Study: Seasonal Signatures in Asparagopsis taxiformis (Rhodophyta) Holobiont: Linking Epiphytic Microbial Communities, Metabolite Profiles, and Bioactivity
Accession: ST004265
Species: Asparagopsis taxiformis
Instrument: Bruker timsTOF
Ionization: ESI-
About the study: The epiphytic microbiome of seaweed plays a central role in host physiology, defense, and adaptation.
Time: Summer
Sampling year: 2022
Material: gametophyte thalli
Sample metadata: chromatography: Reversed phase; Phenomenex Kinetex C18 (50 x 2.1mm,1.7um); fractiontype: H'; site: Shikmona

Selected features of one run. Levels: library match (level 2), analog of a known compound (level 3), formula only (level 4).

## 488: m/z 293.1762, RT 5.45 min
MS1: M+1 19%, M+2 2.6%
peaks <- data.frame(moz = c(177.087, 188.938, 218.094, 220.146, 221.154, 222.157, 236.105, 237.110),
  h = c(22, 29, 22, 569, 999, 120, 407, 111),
  label = c(NA, NA, NA, "C14H20O2-•", "C14H21O2- loss of C3H4O2", NA, "C13H16O4-•", NA))
Result: The ion is C17H25O4-. (p = 1.00)

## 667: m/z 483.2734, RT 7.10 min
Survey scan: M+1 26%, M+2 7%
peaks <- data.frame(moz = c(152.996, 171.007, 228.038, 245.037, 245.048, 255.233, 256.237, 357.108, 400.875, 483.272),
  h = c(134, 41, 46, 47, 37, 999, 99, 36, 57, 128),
  label = c("C3H6O5P-", "C3H8O6P-", NA, NA, NA, "C16H31O2-", NA, NA, NA, "C22H44O9P- (precursor)"))
Result: LPG 16:0, C22H45O9P, [M-H]- (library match). Branching and the place of the chain on the backbone are not determined. Class: lysophosphatidylglycerol.

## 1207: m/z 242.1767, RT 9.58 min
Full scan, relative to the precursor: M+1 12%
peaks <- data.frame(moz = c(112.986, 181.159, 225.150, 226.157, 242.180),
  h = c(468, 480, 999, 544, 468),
  label = c(NA, "C12H21O- loss of CH3NO2", "C13H21O3- loss of NH3", NA, NA))
Result: Ion C13H24NO3-, likely [M-H]- of C13H25NO3; structure open. Likely class: Fatty Acyls. (p = 0.98).
Possible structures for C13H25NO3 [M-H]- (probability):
13-amino-13-oxotridecanoic acid, NC(=O)CCCCCCCCCCCC(=O)O (in silico): 18%
other: 82%

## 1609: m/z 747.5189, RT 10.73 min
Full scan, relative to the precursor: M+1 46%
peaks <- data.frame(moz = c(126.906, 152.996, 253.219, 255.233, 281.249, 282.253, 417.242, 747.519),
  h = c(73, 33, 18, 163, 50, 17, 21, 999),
  label = c(NA, "C3H6O5P-", NA, "C16H31O2-", "C18H33O2-", NA, "C21H38O6P-", "C40H76O10P- (precursor)"))
Result: phosphatidylglycerol (or its isomer BMP); PG 16:0_18:1; C40H77O10P; [M-H]-. Chain lengths come from the fragments; sn-positions and double-bond positions are open.

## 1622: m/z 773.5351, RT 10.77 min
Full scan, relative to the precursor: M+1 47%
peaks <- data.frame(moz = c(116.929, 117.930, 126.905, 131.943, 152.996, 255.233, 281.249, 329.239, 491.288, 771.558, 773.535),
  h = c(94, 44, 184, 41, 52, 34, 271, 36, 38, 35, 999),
  label = c(NA, NA, NA, NA, "C3H6O5P-", "C16H31O2-", "C18H33O2-", NA, NA, NA, "C42H78O10P- (precursor)"))
Result: [M-H]- of PG 18:1_18:1, C42H79O10P (rule-based lipid annotation).
